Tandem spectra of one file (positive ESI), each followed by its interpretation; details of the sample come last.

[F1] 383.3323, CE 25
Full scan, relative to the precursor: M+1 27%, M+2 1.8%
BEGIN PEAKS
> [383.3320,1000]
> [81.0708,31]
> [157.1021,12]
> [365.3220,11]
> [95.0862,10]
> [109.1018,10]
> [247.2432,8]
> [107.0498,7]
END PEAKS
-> Ion formula C27H43O+; adduct and structure open. Class: Steroids and steroid derivatives. Confidence 1.00. Elutes at 15.9 min.
Annotated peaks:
  81.0708 = C6H9+
  95.0862 = C7H11+
  107.0498 = C7H7O+
  109.1018 = C8H13+
  157.1021 = C12H13+
  247.2432 = C18H31+
  365.3220 = C27H41+
  383.3320 = C27H43O+ precursor

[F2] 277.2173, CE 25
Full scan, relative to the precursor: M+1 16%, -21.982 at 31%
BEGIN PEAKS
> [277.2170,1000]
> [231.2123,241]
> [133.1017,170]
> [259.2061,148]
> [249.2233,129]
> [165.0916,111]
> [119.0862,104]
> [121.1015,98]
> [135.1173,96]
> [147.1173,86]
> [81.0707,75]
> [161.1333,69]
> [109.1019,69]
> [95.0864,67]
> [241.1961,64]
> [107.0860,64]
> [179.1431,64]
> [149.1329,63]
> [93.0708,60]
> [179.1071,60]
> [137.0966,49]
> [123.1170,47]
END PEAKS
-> Ion formula C18H29O2+; adduct and structure open. Confidence 1.00. Elutes at 15.9 min.
Annotated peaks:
  81.0707 = C6H9+
  93.0708 = C7H9+
  95.0864 = C7H11+
  107.0860 = C8H11+
  109.1019 = C8H13+
  119.0862 = C9H11+
  121.1015 = C9H13+
  123.1170 = C9H15+
  133.1017 = C10H13+
  135.1173 = C10H15+
  137.0966 = C9H13O+
  147.1173 = C11H15+
  149.1329 = C11H17+
  161.1333 = C12H17+
  165.0916 = C10H13O2+
  231.2123 = C17H27+
  241.1961 = C18H25+
  249.2233 = C17H29O+
  277.2170 = C18H29O2+ precursor

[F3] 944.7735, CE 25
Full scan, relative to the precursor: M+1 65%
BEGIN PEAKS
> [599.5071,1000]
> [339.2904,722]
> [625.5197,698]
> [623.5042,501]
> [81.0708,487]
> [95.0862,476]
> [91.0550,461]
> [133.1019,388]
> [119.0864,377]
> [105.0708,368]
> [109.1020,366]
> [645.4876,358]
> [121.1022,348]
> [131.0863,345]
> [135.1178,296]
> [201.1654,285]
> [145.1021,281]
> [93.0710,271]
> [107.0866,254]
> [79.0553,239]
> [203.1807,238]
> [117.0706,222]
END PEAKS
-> Tentative composition C61H102NO6+. Elutes at 16.0 min.
Annotated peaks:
  79.0553 = C6H7+
  81.0708 = C6H9+
  91.0550 = C7H7+
  93.0710 = C7H9+
  95.0862 = C7H11+
  105.0708 = C8H9+
  107.0866 = C8H11+
  109.1020 = C8H13+
  117.0706 = C9H9+
  119.0864 = C9H11+
  121.1022 = C9H13+
  131.0863 = C10H11+
  133.1019 = C10H13+
  135.1178 = C10H15+
  145.1021 = C11H13+
  201.1654 = C15H21+
  203.1807 = C15H23+
  599.5071 = C39H67O4+

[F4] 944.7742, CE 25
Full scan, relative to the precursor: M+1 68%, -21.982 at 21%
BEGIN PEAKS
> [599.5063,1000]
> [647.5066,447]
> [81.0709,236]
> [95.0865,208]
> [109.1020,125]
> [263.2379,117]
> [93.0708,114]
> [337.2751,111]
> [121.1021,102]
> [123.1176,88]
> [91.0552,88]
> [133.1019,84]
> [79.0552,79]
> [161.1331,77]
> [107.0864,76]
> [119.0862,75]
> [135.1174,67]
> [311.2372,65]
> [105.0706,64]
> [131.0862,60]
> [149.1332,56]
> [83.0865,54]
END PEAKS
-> triacylglycerol; TG 58:10; C61H98O6; [M+NH4]+. Elutes at 15.8 min.
Annotated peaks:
  79.0552 = C6H7+
  81.0709 = C6H9+
  83.0865 = C6H11+
  91.0552 = C7H7+
  93.0708 = C7H9+
  95.0865 = C7H11+
  105.0706 = C8H9+
  107.0864 = C8H11+
  109.1020 = C8H13+
  119.0862 = C9H11+
  121.1021 = C9H13+
  123.1176 = C9H15+
  131.0862 = C10H11+
  133.1019 = C10H13+
  135.1174 = C10H15+
  149.1332 = C11H17+
  161.1331 = C12H17+
  599.5063 = C39H67O4+
  647.5066 = C43H67O4+

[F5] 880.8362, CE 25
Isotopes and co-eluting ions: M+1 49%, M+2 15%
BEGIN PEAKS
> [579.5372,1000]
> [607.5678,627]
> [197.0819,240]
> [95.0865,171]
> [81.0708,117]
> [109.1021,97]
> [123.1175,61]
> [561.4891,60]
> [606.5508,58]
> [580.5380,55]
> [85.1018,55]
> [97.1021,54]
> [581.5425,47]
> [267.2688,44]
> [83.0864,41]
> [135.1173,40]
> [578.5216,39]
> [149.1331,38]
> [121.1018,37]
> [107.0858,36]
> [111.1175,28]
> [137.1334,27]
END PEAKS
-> triacylglycerol; TG 52:0; C55H106O6; [M+NH4]+. Only the total of carbons and double bonds is known. Elutes at 15.9 min.
Annotated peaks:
  81.0708 = C6H9+
  83.0864 = C6H11+
  85.1018 = C6H13+
  95.0865 = C7H11+
  97.1021 = C7H13+
  109.1021 = C8H13+
  123.1175 = C9H15+
  135.1173 = C10H15+
  197.0819 = C10H13O4+
  579.5372 = C37H71O4+

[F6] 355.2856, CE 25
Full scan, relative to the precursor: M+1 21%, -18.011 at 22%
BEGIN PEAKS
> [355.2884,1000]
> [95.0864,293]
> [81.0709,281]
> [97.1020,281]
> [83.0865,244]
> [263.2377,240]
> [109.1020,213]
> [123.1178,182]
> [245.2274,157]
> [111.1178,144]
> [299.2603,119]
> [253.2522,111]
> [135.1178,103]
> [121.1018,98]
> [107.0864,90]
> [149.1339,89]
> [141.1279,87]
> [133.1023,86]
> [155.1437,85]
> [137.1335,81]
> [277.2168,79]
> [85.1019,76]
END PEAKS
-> Ion formula C21H39O4+; adduct and structure open. May be an in-source fragment. Confidence 0.99. Elutes at 15.9 min.
Annotated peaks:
  81.0709 = C6H9+
  83.0865 = C6H11+
  85.1019 = C6H13+
  95.0864 = C7H11+
  97.1020 = C7H13+
  107.0864 = C8H11+
  109.1020 = C8H13+
  111.1178 = C8H15+
  121.1018 = C9H13+
  123.1178 = C9H15+
  133.1023 = C10H13+
  135.1178 = C10H15+
  137.1335 = C10H17+
  141.1279 = C9H17O+
  149.1339 = C11H17+
  155.1437 = C10H19O+
  299.2603 = C18H35O3+
  355.2884 = C21H39O4+ precursor

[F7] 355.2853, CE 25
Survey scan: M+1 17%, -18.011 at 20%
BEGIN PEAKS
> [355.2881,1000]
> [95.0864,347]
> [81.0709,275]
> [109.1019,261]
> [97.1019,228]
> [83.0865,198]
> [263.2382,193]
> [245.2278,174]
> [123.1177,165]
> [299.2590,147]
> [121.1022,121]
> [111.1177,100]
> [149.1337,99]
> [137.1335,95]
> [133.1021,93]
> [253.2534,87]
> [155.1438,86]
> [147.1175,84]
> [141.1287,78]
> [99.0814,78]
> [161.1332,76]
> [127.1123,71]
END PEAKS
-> Ion formula C21H39O4+; adduct and structure open. Confidence 1.00. Elutes at 16.0 min.
Annotated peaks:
  81.0709 = C6H9+
  83.0865 = C6H11+
  95.0864 = C7H11+
  97.1019 = C7H13+
  99.0814 = C6H11O+
  109.1019 = C8H13+
  111.1177 = C8H15+
  121.1022 = C9H13+
  123.1177 = C9H15+
  127.1123 = C8H15O+
  133.1021 = C10H13+
  137.1335 = C10H17+
  141.1287 = C9H17O+
  147.1175 = C11H15+
  149.1337 = C11H17+
  155.1438 = C10H19O+
  161.1332 = C12H17+
  245.2278 = C18H29+
  263.2382 = C18H31O+
  355.2881 = C21H39O4+ precursor

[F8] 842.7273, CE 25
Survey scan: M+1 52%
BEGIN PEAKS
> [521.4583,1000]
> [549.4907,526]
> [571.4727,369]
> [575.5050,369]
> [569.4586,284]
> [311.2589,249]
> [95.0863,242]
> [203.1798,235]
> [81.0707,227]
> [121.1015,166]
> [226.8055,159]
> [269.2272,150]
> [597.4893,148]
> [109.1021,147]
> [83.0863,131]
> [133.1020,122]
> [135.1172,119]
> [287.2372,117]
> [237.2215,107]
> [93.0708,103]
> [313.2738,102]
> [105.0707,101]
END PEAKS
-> [M+NH4]+ of TG 50:5, C53H92O6 (rule-based lipid annotation). Sum composition; the individual chains are not resolved. Elutes at 15.9 min.
Annotated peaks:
  81.0707 = C6H9+
  83.0863 = C6H11+
  93.0708 = C7H9+
  95.0863 = C7H11+
  105.0707 = C8H9+
  109.1021 = C8H13+
  121.1015 = C9H13+
  133.1020 = C10H13+
  135.1172 = C10H15+
  549.4907 = C35H65O4+

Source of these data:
Organism or sample type: Mus musculus
Instrument: Thermo Q Exactive Plus Orbitrap
This injection: genotype: LBP overexpression knock-in (LBP KI/KI); treatment: normal diet; material: liver; time: 16 weeks; method: positive mode, reversed phase C18; chromatography: Reversed phase; ACQUITY UPLC CSH C18 (100 x 2.1mm,1.7um)
Study: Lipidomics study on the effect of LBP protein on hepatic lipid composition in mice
